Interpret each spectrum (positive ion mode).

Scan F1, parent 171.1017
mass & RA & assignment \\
55.055 & 31 & C4H7+ \\
67.055 & 22 & C5H7+ \\
69.070 & 25 & C5H9+ \\
71.050 & 14 & C4H7O+ \\
72.045 & 10 &  \\
79.054 & 12 & C6H7+ (C3H8O3 lost) \\
81.070 & 14 & C6H9+ (C3H6O3 lost) \\
83.086 & 37 & C6H11+ (C3H4O3 lost) \\
85.029 & 11 & C4H5O2+ (C5H10O lost) \\
88.953 & 33 &  \\
89.071 & 16 &  \\
89.940 & 13 &  \\
93.070 & 37 & C7H9+ (C2H6O3 lost) \\
95.086 & 15 & C7H11+ (C2H4O3 lost) \\
97.065 & 18 & C6H9O+ (C3H6O2 lost) \\
99.044 & 10 & C5H7O2+ (C4H8O lost) \\
100.112 & 21 &  \\
107.086 & 42 & C8H11+ (CH2O2 + H2O lost) \\
109.065 & 11 & C7H9O+ (C2H6O2 lost) \\
109.101 & 50 & C8H13+ (CH2O3 lost) \\
111.081 & 100 & C7H11O+ (C2H4O2 lost) \\
125.096 & 78 & C8H13O+ (CH2O2 lost) \\
130.967 & 41 &  \\
135.081 & 9 & C9H11O+ (2 H2O lost) \\
137.060 & 10 & C8H9O2+ (CH6O lost) \\
148.977 & 50 &  \\
149.940 & 9 &  \\
153.091 & 28 & C9H13O2+ (H2O lost) \\
ID: Ion formula C9H15O3+; adduct and structure open. Confidence 1.00. Observed at 2.4 min.

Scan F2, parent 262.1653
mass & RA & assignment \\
62.982 & 32 &  \\
81.070 & 17 & C6H9+ \\
95.086 & 23 & C7H11+ \\
97.065 & 10 & C6H9O+ \\
105.070 & 10 & C8H9+ \\
107.049 & 7 & C7H7O+ \\
113.060 & 12 & C6H9O2+ \\
121.065 & 12 & C8H9O+ \\
123.081 & 77 & C8H11O+ \\
137.060 & 12 & C8H9O2+ \\
139.075 & 10 & C8H11O2+ \\
141.055 & 12 & C7H9O3+ \\
141.091 & 24 & C8H13O2+ \\
151.076 & 100 & C9H11O2+ \\
155.071 & 10 &  \\
159.065 & 16 & C7H11O4+ \\
169.086 & 27 & C9H13O3+ (C3H11NO2 lost) \\
173.096 & 15 & C12H13O+ (H11NO4 lost) \\
183.102 & 36 & C10H15O3+ (C2H9NO2 lost) \\
185.081 & 10 & C9H13O4+ (C3H11NO lost) \\
187.097 & 31 & C9H15O4+ (C3H9NO lost) \\
191.107 & 36 & C12H15O2+ (H9NO3 lost) \\
201.112 & 23 & C10H17O4+ (C2H7NO lost) \\
209.118 & 22 & C12H17O3+ (2 H2O + NH3 lost) \\
213.112 & 16 & C11H17O4+ (CH7NO lost) \\
227.128 & 73 & C12H19O4+ (H2O + NH3 lost) \\
228.131 & 8 &  \\
231.061 & 13 &  \\
ID: Ion C12H24NO5+, likely [M+NH4]+ of C12H20O5; structure open. Confidence 0.98. Observed at 2.5 min.

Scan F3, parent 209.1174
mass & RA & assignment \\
59.050 & 6 & C3H7O+ \\
81.070 & 4 &  \\
84.960 & 8 &  \\
87.044 & 8 & C4H7O2+ \\
91.054 & 5 & C7H7+ \\
93.070 & 5 & C7H9+ \\
105.034 & 45 & C7H5O+ \\
107.086 & 15 & C8H11+ \\
109.065 & 9 & C7H9O+ \\
111.044 & 5 & C6H7O2+ (C6H10O lost) \\
121.065 & 5 & C8H9O+ (C4H8O2 lost) \\
121.101 & 6 & C9H13+ (C3H4O3 lost) \\
123.080 & 7 & C8H11O+ (C4H6O2 lost) \\
131.086 & 8 & C10H11+ (C2H6O3 lost) \\
145.101 & 5 & C11H13+ (CH2O2 + H2O lost) \\
147.081 & 6 & C10H11O+ (C2H6O2 lost) \\
149.060 & 84 & C9H9O2+ (C3H8O lost) \\
149.096 & 100 & C10H13O+ (C2H4O2 lost) \\
150.100 & 13 &  \\
151.039 & 7 & C8H7O3+ (C4H10 lost) \\
163.112 & 7 & C11H15O+ (CH2O2 lost) \\
167.107 & 62 & C10H15O2+ (C2H2O lost) \\
168.110 & 8 &  \\
191.107 & 53 & C12H15O2+ (H2O lost) \\
192.102 & 7 &  \\
192.110 & 6 &  \\
193.086 & 5 & C11H13O3+ (CH4 lost) \\
209.116 & 16 & C12H17O3+ (precursor) \\
ID: Ion formula C12H17O3+; adduct and structure open. Confidence 0.99. Observed at 2.5 min.

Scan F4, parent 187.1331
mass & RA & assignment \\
55.935 & 19 &  \\
69.070 & 11 & C5H9+ \\
71.049 & 12 & C4H7O+ \\
79.055 & 20 & C6H7+ \\
81.070 & 33 & C6H9+ \\
83.086 & 22 & C6H11+ \\
93.070 & 19 & C7H9+ (C3H10O3 lost) \\
95.086 & 51 & C7H11+ (C3H8O3 lost) \\
105.070 & 11 & C8H9+ (C2H10O3 lost) \\
107.086 & 16 & C8H11+ (C2H8O3 lost) \\
109.065 & 26 & C7H9O+ (C3H10O2 lost) \\
109.101 & 15 & C8H13+ (C2H6O3 lost) \\
111.081 & 89 & C7H11O+ (C3H8O2 lost) \\
116.952 & 29 &  \\
117.960 & 19 &  \\
118.967 & 20 &  \\
119.086 & 11 & C9H11+ (CH8O3 lost) \\
119.975 & 30 &  \\
123.081 & 100 & C8H11O+ (C2H8O2 lost) \\
125.096 & 65 & C8H13O+ (C2H6O2 lost) \\
128.951 & 12 &  \\
137.096 & 27 & C9H13O+ (CH6O2 lost) \\
141.091 & 17 & C8H13O2+ (C2H6O lost) \\
151.076 & 28 &  \\
153.091 & 54 & C9H13O2+ (CH6O lost) \\
163.941 & 24 &  \\
169.086 & 15 &  \\
171.102 & 21 & C9H15O3+ (CH4 lost) \\
ID: Ion C10H19O3+, likely [M+H]+ of C10H18O3; structure open. Confidence 0.91. Observed at 2.5 min.

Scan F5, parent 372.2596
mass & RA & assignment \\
59.050 & 13 & C3H7O+ \\
87.044 & 6 & C4H7O2+ \\
89.060 & 100 & C4H9O2+ \\
90.063 & 4 &  \\
90.977 & 4 &  \\
103.075 & 7 & C5H11O2+ \\
133.086 & 66 & C6H13O3+ \\
134.089 & 4 &  \\
147.102 & 8 & C7H15O3+ \\
163.076 & 2 &  \\
177.112 & 11 & C8H17O4+ \\
191.128 & 6 & C9H19O4+ \\
355.233 & 11 & C16H35O8+ (NH3 lost) \\
ID: Ion C16H38NO8+, likely [M+NH4]+ of C16H34O8; structure open. Class: Organooxygen compounds. Confidence 0.99. Observed at 2.5 min.
Structure candidates for C16H34O8 [M+NH4]+, most likely first: COCCOCCOCCOCCOCCOCCOCCOC: 8%; CC(O)COC(C)COCCOCCOCCOCCOCCO (in silico): 6%; OCCCOCCOCCOCCOCCOCCOCCCO: 4%; something else: 82%

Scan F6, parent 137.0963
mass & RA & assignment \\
55.018 & 8 & C3H3O+ (C6H10 lost) \\
55.935 & 10 &  \\
56.943 & 5 &  \\
57.070 & 6 & C4H9+ (C5H4O lost) \\
67.055 & 53 & C5H7+ (C4H6O lost) \\
69.034 & 7 & C4H5O+ (C5H8 lost) \\
72.937 & 10 &  \\
79.054 & 16 & C6H7+ (C3H6O lost) \\
81.070 & 100 & C6H9+ (C3H4O lost) \\
82.073 & 7 &  \\
91.054 & 79 & C7H7+ (C2H6O lost) \\
92.058 & 9 &  \\
93.070 & 83 & C7H9+ (C2H4O lost) \\
95.049 & 10 & C6H7O+ (C3H6 lost) \\
95.086 & 91 & C7H11+ (C2H2O lost) \\
96.089 & 5 &  \\
109.065 & 18 & C7H9O+ (C2H4 lost) \\
109.101 & 26 & C8H13+ (CO lost) \\
110.060 & 7 &  \\
111.056 & 7 &  \\
111.081 & 5 & C7H11O+ (C2H2 lost) \\
113.964 & 31 &  \\
117.070 & 6 &  \\
119.086 & 70 & C9H11+ (H2O lost) \\
120.089 & 5 &  \\
121.065 & 6 & C8H9O+ (CH4 lost) \\
128.951 & 10 &  \\
137.096 & 83 & C9H13O+ (precursor) \\
ID: Ion formula C9H13O+; adduct and structure open. Confidence 1.00. Observed at 2.6 min.

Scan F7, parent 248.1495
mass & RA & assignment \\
69.070 & 3 &  \\
85.029 & 18 & C4H5O2+ \\
99.044 & 4 &  \\
127.039 & 8 & C6H7O3+ \\
145.050 & 100 & C6H9O4+ \\
146.053 & 6 &  \\
213.112 & 12 & C11H17O4+ (H2O + NH3 lost) \\
231.123 & 15 & C11H19O5+ (NH3 lost) \\
232.126 & 2 &  \\
ID: Ion C11H22NO5+, likely [M+NH4]+ of C11H18O5; structure open. Confidence 0.99. Observed at 2.6 min.
Structure candidates for C11H18O5 [M+NH4]+, most likely first: 3-(2-tert-butyl-6-oxo-1,3-dioxan-4-yl)propanoic acid, CC(C)(C)C1OC(=O)CC(CCC(=O)O)O1: 16%; something else: 84%

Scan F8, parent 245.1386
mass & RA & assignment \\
79.055 & 5 & C6H7+ \\
81.070 & 11 & C6H9+ \\
86.097 & 4 &  \\
95.086 & 20 & C7H11+ \\
101.060 & 4 &  \\
105.070 & 13 & C8H9+ \\
109.065 & 4 & C7H9O+ \\
111.044 & 6 & C6H7O2+ \\
113.060 & 12 & C6H9O2+ \\
114.091 & 3 &  \\
123.081 & 100 & C8H11O+ \\
124.084 & 8 &  \\
126.128 & 3 &  \\
133.065 & 4 &  \\
137.060 & 7 &  \\
141.091 & 11 & C8H13O2+ \\
142.086 & 6 &  \\
151.076 & 87 & C9H11O2+ (C3H10O3 lost) \\
152.079 & 9 &  \\
169.086 & 36 & C9H13O3+ (C3H8O2 lost) \\
170.089 & 4 &  \\
187.097 & 23 & C9H15O4+ (C3H6O lost) \\
188.100 & 3 &  \\
191.107 & 4 & C12H15O2+ (3 H2O lost) \\
209.117 & 5 & C12H17O3+ (2 H2O lost) \\
227.128 & 42 & C12H19O4+ (H2O lost) \\
228.131 & 5 &  \\
245.139 & 4 & C12H21O5+ (precursor) \\
ID: Ion formula C12H21O5+; adduct and structure open. Confidence 1.00. Observed at 2.6 min.

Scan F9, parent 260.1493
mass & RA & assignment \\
67.055 & 18 & C5H7+ \\
79.054 & 8 & C6H7+ \\
85.029 & 16 & C4H5O2+ \\
95.086 & 10 & C7H11+ \\
101.023 & 41 & C4H5O3+ \\
107.049 & 9 & C7H7O+ \\
119.086 & 15 & C9H11+ \\
121.065 & 43 & C8H9O+ \\
123.081 & 42 & C8H11O+ \\
131.086 & 9 & C10H11+ \\
137.096 & 15 & C9H13O+ \\
139.076 & 21 & C8H11O2+ \\
149.060 & 24 & C9H9O2+ \\
151.076 & 34 & C9H11O2+ \\
165.091 & 9 & C10H13O2+ (C2H9NO3 lost) \\
167.070 & 65 & C9H11O3+ (C3H11NO2 lost) \\
169.086 & 24 & C9H13O3+ (C3H9NO2 lost) \\
177.091 & 52 & C11H13O2+ (CH9NO3 lost) \\
183.102 & 8 & C10H15O3+ (C2H7NO2 lost) \\
185.081 & 94 & C9H13O4+ (C3H9NO lost) \\
186.084 & 11 &  \\
187.097 & 16 & C9H15O4+ (C3H7NO lost) \\
195.102 & 27 & C11H15O3+ (CH7NO2 lost) \\
209.117 & 9 &  \\
213.113 & 21 & C11H17O4+ (CH5NO lost) \\
225.112 & 100 & C12H17O4+ (H2O + NH3 lost) \\
226.116 & 10 &  \\
227.128 & 68 &  \\
ID: Ion formula probably C12H22NO5+. Confidence 0.78. Observed at 2.7 min.

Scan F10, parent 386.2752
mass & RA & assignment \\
59.050 & 37 & C3H7O+ \\
73.065 & 2 &  \\
87.044 & 9 & C4H7O2+ \\
89.060 & 100 & C4H9O2+ \\
90.063 & 3 &  \\
101.060 & 8 & C5H9O2+ \\
103.075 & 24 & C5H11O2+ \\
126.128 & 4 &  \\
133.086 & 36 & C6H13O3+ \\
147.102 & 23 & C7H15O3+ \\
161.117 & 3 &  \\
177.112 & 4 & C8H17O4+ \\
191.128 & 9 & C9H19O4+ \\
205.143 & 3 &  \\
235.154 & 4 &  \\
369.248 & 11 & C17H37O8+ (NH3 lost) \\
370.252 & 3 &  \\
ID: Ion C17H40NO8+, likely [M+NH4]+ of C17H36O8; structure open. Class: Organooxygen compounds. Confidence 0.99. Observed at 2.7 min.

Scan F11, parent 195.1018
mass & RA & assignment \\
58.066 & 36 &  \\
73.029 & 14 & C3H5O2+ \\
83.050 & 10 & C5H7O+ \\
83.930 & 12 &  \\
86.097 & 9 &  \\
89.060 & 29 &  \\
91.054 & 17 & C7H7+ \\
93.070 & 15 & C7H9+ \\
95.049 & 22 & C6H7O+ \\
107.086 & 25 & C8H11+ (C3H4O3 lost) \\
117.070 & 17 & C9H9+ (C2H6O3 lost) \\
126.972 & 15 &  \\
131.086 & 33 & C10H11+ (CH2O2 + H2O lost) \\
131.951 & 14 &  \\
133.101 & 13 & C10H13+ (CH2O3 lost) \\
135.044 & 100 & C8H7O2+ (C3H8O lost) \\
135.080 & 21 & C9H11O+ (C2H4O2 lost) \\
135.117 & 9 &  \\
136.047 & 9 &  \\
149.096 & 51 & C10H13O+ (CH2O2 lost) \\
149.962 & 21 &  \\
153.091 & 42 & C9H13O2+ (C2H2O lost) \\
159.081 & 26 & C11H11O+ (2 H2O lost) \\
172.978 & 16 &  \\
177.091 & 88 & C11H13O2+ (H2O lost) \\
178.095 & 14 &  \\
179.107 & 19 &  \\
195.102 & 68 & C11H15O3+ (precursor) \\
ID: Ion formula C11H15O3+; adduct and structure open. Confidence 1.00. Observed at 2.7 min.

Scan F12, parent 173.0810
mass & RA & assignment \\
55.055 & 3 &  \\
67.055 & 2 &  \\
79.054 & 4 &  \\
81.070 & 40 & C6H9+ (C2H4O4 lost) \\
82.073 & 3 &  \\
83.049 & 2 &  \\
85.029 & 3 &  \\
85.065 & 3 &  \\
91.054 & 3 &  \\
93.070 & 7 & C7H9+ (CH4O4 lost) \\
95.086 & 3 &  \\
100.112 & 3 &  \\
109.065 & 70 & C7H9O+ (CH2O2 + H2O lost) \\
109.101 & 4 &  \\
110.068 & 6 &  \\
111.044 & 25 & C6H7O2+ (C2H6O2 lost) \\
119.049 & 3 &  \\
119.085 & 3 &  \\
127.076 & 19 & C7H11O2+ (CH2O2 lost) \\
137.060 & 100 & C8H9O2+ (2 H2O lost) \\
138.063 & 9 &  \\
145.076 & 3 &  \\
148.977 & 3 &  \\
149.941 & 2 &  \\
155.070 & 19 & C8H11O3+ (H2O lost) \\
171.055 & 4 &  \\
173.081 & 10 & C8H13O4+ (precursor) \\
ID: Ion formula C8H13O4+; adduct and structure open. Confidence 1.00. Observed at 2.7 min.

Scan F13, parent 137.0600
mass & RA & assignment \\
55.935 & 11 &  \\
55.951 & 5 &  \\
56.943 & 6 &  \\
67.055 & 17 & C5H7+ (C3H2O2 lost) \\
72.937 & 15 &  \\
79.054 & 19 & C6H7+ (C2H2O2 lost) \\
81.070 & 100 & C6H9+ (C2O2 lost) \\
91.054 & 45 & C7H7+ (CH2O2 lost) \\
93.070 & 19 & C7H9+ (CO2 lost) \\
95.086 & 36 &  \\
109.065 & 71 & C7H9O+ (CO lost) \\
109.101 & 8 &  \\
110.060 & 13 &  \\
111.048 & 7 &  \\
113.964 & 26 &  \\
118.065 & 10 &  \\
119.049 & 15 & C8H7O+ (H2O lost) \\
125.886 & 7 &  \\
126.101 & 7 &  \\
126.948 & 7 &  \\
128.951 & 23 &  \\
131.974 & 9 &  \\
135.082 & 7 &  \\
137.060 & 25 & C8H9O2+ (precursor) \\
ID: Ion formula C8H9O2+; adduct and structure open. Confidence 1.00. Observed at 2.7 min.

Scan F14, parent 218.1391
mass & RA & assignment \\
91.054 & 3 &  \\
93.070 & 3 &  \\
95.086 & 7 & C7H11+ \\
101.023 & 10 & C4H5O3+ \\
109.101 & 6 & C8H13+ \\
119.086 & 34 & C9H11+ (CH9NO4 lost) \\
120.089 & 4 &  \\
137.096 & 49 & C9H13O+ (CH7NO3 lost) \\
138.100 & 5 &  \\
147.081 & 3 &  \\
155.107 & 6 & C9H15O2+ (CH5NO2 lost) \\
165.091 & 7 & C10H13O2+ (2 H2O + NH3 lost) \\
183.102 & 11 & C10H15O3+ (H2O + NH3 lost) \\
201.112 & 100 & C10H17O4+ (NH3 lost) \\
202.116 & 11 &  \\
ID: Ion formula C10H20NO4+; adduct and structure open. Confidence 1.00. Observed at 2.7 min.

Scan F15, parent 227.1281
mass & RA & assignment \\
67.055 & 3 &  \\
79.054 & 16 & C6H7+ \\
81.070 & 29 & C6H9+ \\
90.977 & 9 &  \\
95.086 & 35 & C7H11+ \\
96.089 & 3 &  \\
101.023 & 4 &  \\
105.070 & 15 & C8H9+ \\
109.065 & 2 &  \\
123.081 & 100 & C8H11O+ \\
124.084 & 7 &  \\
133.065 & 2 &  \\
141.091 & 24 & C8H13O2+ (C4H6O2 lost) \\
149.060 & 3 &  \\
151.076 & 31 & C9H11O2+ (C3H8O2 lost) \\
152.079 & 3 &  \\
169.086 & 8 & C9H13O3+ (C3H6O lost) \\
187.097 & 13 & C9H15O4+ (C3H4 lost) \\
209.117 & 5 & C12H17O3+ (H2O lost) \\
227.128 & 30 & C12H19O4+ (precursor) \\
ID: Ion formula C12H19O4+; adduct and structure open. Confidence 1.00. Observed at 2.8 min.

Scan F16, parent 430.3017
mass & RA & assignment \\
59.050 & 18 & C3H7O+ \\
80.948 & 2 &  \\
87.044 & 11 & C4H7O2+ \\
89.060 & 100 & C4H9O2+ \\
90.063 & 3 &  \\
90.977 & 10 &  \\
91.893 & 2 &  \\
101.060 & 4 &  \\
103.076 & 11 & C5H11O2+ \\
130.112 & 2 &  \\
133.086 & 52 & C6H13O3+ \\
134.090 & 4 &  \\
147.102 & 10 & C7H15O3+ \\
158.964 & 3 &  \\
169.134 & 2 &  \\
177.112 & 10 & C8H17O4+ \\
191.128 & 5 & C9H19O4+ \\
222.183 & 2 &  \\
222.278 & 2 &  \\
226.952 & 3 &  \\
233.097 & 2 &  \\
310.020 & 2 &  \\
ID: Ion C19H44NO9+, likely [M+NH4]+ of C19H40O9; structure open. Class: Organooxygen compounds. Confidence 0.93. Observed at 2.8 min.

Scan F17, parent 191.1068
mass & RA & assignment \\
58.066 & 2 &  \\
59.050 & 1 &  \\
91.054 & 1 &  \\
93.070 & 2 & C7H9+ (C5H6O2 lost) \\
105.070 & 3 & C8H9+ (C4H6O2 lost) \\
107.086 & 1 & C8H11+ (C4H4O2 lost) \\
110.009 & 2 &  \\
117.070 & 2 & C9H9+ (C3H6O2 lost) \\
119.086 & 2 & C9H11+ (C3H4O2 lost) \\
121.065 & 2 & C8H9O+ (C4H6O lost) \\
121.101 & 3 & C9H13+ (C3H2O2 lost) \\
128.019 & 12 &  \\
131.086 & 3 & C10H11+ (C2H4O2 lost) \\
133.065 & 4 & C9H9O+ (C3H6O lost) \\
135.081 & 33 & C9H11O+ (C3H4O lost) \\
136.084 & 4 &  \\
145.101 & 16 & C11H13+ (CH2O2 lost) \\
146.060 & 2 &  \\
146.105 & 2 &  \\
147.081 & 2 & C10H11O+ (C2H4O lost) \\
149.096 & 8 & C10H13O+ (C2H2O lost) \\
155.086 & 3 & C12H11+ (2 H2O lost) \\
158.073 & 2 &  \\
163.112 & 8 & C11H15O+ (CO lost) \\
164.115 & 2 &  \\
173.096 & 23 & C12H13O+ (H2O lost) \\
174.100 & 3 &  \\
191.107 & 100 & C12H15O2+ (precursor) \\
ID: Ion formula C12H15O2+; adduct and structure open. Confidence 1.00. Observed at 2.8 min.

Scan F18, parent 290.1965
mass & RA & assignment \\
55.018 & 3 &  \\
69.070 & 11 & C5H9+ \\
74.097 & 5 &  \\
87.081 & 14 & C5H11O+ \\
93.070 & 15 & C7H9+ \\
97.065 & 6 & C6H9O+ \\
105.091 & 13 & C5H13O2+ \\
111.081 & 11 & C7H11O+ \\
121.065 & 8 & C8H9O+ \\
123.081 & 12 & C8H11O+ \\
125.060 & 6 & C7H9O2+ \\
139.076 & 100 & C8H11O2+ \\
140.079 & 16 &  \\
141.091 & 6 & C8H13O2+ \\
143.071 & 5 & C7H11O3+ \\
149.060 & 6 & C9H9O2+ \\
151.075 & 4 & C9H11O2+ \\
167.071 & 56 &  \\
168.074 & 11 &  \\
169.087 & 8 &  \\
185.081 & 47 &  \\
186.084 & 7 &  \\
187.097 & 9 & C9H15O4+ \\
227.128 & 39 & C12H19O4+ (C2H9NO lost) \\
228.132 & 6 &  \\
245.139 & 3 &  \\
257.139 & 3 &  \\
290.196 & 7 & C14H28NO5+ (precursor) \\
ID: Ion C14H28NO5+, likely [M+NH4]+ of C14H24O5; structure open. Confidence 0.97. Observed at 2.8 min.

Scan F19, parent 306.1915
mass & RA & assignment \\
69.070 & 9 & C5H9+ \\
81.070 & 2 &  \\
83.086 & 3 &  \\
86.097 & 12 &  \\
87.080 & 16 & C5H11O+ \\
90.977 & 9 &  \\
91.054 & 3 &  \\
93.070 & 10 & C7H9+ \\
94.073 & 3 &  \\
97.065 & 4 &  \\
105.091 & 19 & C5H13O2+ \\
111.081 & 11 & C7H11O+ \\
121.065 & 8 & C8H9O+ \\
123.081 & 7 & C8H11O+ \\
125.060 & 2 &  \\
126.128 & 9 &  \\
139.076 & 100 & C8H11O2+ \\
140.079 & 10 &  \\
141.091 & 3 &  \\
149.060 & 7 & C9H9O2+ \\
167.071 & 80 & C9H11O3+ \\
168.074 & 9 &  \\
185.081 & 97 &  \\
186.084 & 9 &  \\
187.097 & 5 & C9H15O4+ \\
227.128 & 6 & C12H19O4+ (C2H9NO2 lost) \\
271.154 & 13 & C14H23O5+ (H2O + NH3 lost) \\
289.165 & 8 & C14H25O6+ (NH3 lost) \\
ID: Ion C14H28NO6+, likely [M+NH4]+ of C14H24O6; structure open. Confidence 0.99. Observed at 2.8 min.

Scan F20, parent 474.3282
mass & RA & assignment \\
59.050 & 22 & C3H7O+ \\
86.097 & 2 &  \\
87.044 & 10 & C4H7O2+ \\
89.060 & 100 & C4H9O2+ \\
90.063 & 5 &  \\
101.060 & 5 & C5H9O2+ \\
103.076 & 11 & C5H11O2+ \\
118.860 & 2 &  \\
129.091 & 3 &  \\
133.086 & 62 & C6H13O3+ \\
147.102 & 12 & C7H15O3+ \\
177.112 & 5 & C8H17O4+ \\
178.116 & 3 &  \\
191.128 & 3 &  \\
239.919 & 2 &  \\
269.908 & 2 &  \\
ID: Ion C21H48NO10+, likely [M+NH4]+ of C21H44O10; structure open. Class: Organooxygen compounds. Confidence 0.99. Observed at 2.8 min.
Structure candidates for C21H44O10 [M+NH4]+, most likely first: CCOCCOCCOCCOCCOCCOCCOCCOCCOCCOC: 12%; something else: 88%

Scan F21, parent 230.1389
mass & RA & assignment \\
81.070 & 2 &  \\
93.070 & 4 &  \\
97.065 & 2 &  \\
99.044 & 5 & C5H7O2+ \\
107.086 & 3 &  \\
109.065 & 3 &  \\
117.070 & 3 &  \\
123.081 & 2 &  \\
127.039 & 3 &  \\
131.086 & 5 & C10H11+ (CH9NO4 lost) \\
135.081 & 27 & C9H11O+ (C2H9NO3 lost) \\
136.084 & 3 &  \\
137.060 & 9 & C8H9O2+ (C3H11NO2 lost) \\
139.076 & 3 &  \\
144.139 & 4 &  \\
145.050 & 3 &  \\
149.096 & 15 & C10H13O+ (CH7NO3 lost) \\
150.100 & 2 &  \\
153.091 & 4 &  \\
167.107 & 4 &  \\
177.091 & 100 & C11H13O2+ (2 H2O + NH3 lost) \\
178.094 & 12 &  \\
195.102 & 42 & C11H15O3+ (H2O + NH3 lost) \\
196.105 & 6 &  \\
213.112 & 36 & C11H17O4+ (NH3 lost) \\
214.116 & 5 &  \\
ID: Ion C11H20NO4+, likely [M+NH4]+ of C11H16O4; structure open. Confidence 0.99. Observed at 2.8 min.
Structure candidates for C11H16O4 [M+NH4]+, most likely first: 3-(2-methyl-5-oxooxolan-2-yl)hexane-2,5-dione, CC(=O)CC(C(C)=O)C1(C)CCC(=O)O1: 8%; CC(=O)CCCC(=O)C1(C)CCC(=O)O1 (in silico): 7%; something else: 85%

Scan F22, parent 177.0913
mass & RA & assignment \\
55.935 & 7 &  \\
58.066 & 37 &  \\
59.050 & 8 & C3H7O+ \\
61.090 & 5 &  \\
72.081 & 8 &  \\
79.054 & 13 & C6H7+ (C5H6O2 lost) \\
88.022 & 10 &  \\
88.968 & 7 &  \\
91.054 & 17 & C7H7+ (C4H6O2 lost) \\
101.060 & 6 & C5H9O2+ (C6H4 lost) \\
105.034 & 16 & C7H5O+ (C4H8O lost) \\
105.070 & 6 & C8H9+ (C3H4O2 lost) \\
107.086 & 14 & C8H11+ (C3H2O2 lost) \\
117.070 & 66 & C9H9+ (C2H4O2 lost) \\
118.073 & 6 &  \\
119.049 & 64 & C8H7O+ (C3H6O lost) \\
121.101 & 12 & C9H13+ (C2O2 lost) \\
126.128 & 8 &  \\
128.951 & 29 &  \\
131.086 & 100 & C10H11+ (CH2O2 lost) \\
131.974 & 13 &  \\
135.081 & 47 & C9H11O+ (C2H2O lost) \\
135.946 & 15 &  \\
146.961 & 6 &  \\
149.023 & 12 &  \\
149.096 & 60 & C10H13O+ (CO lost) \\
150.100 & 10 &  \\
177.091 & 43 & C11H13O2+ (precursor) \\
ID: Ion formula C11H13O2+; adduct and structure open. Confidence 0.99. Observed at 2.8 min.

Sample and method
Source: Mus musculus
Instrument: Q Exactive
Method: C18 positive mode DDA Q Exactive
Material: serum
Project: Maternal Infant Mouse Antibiotics
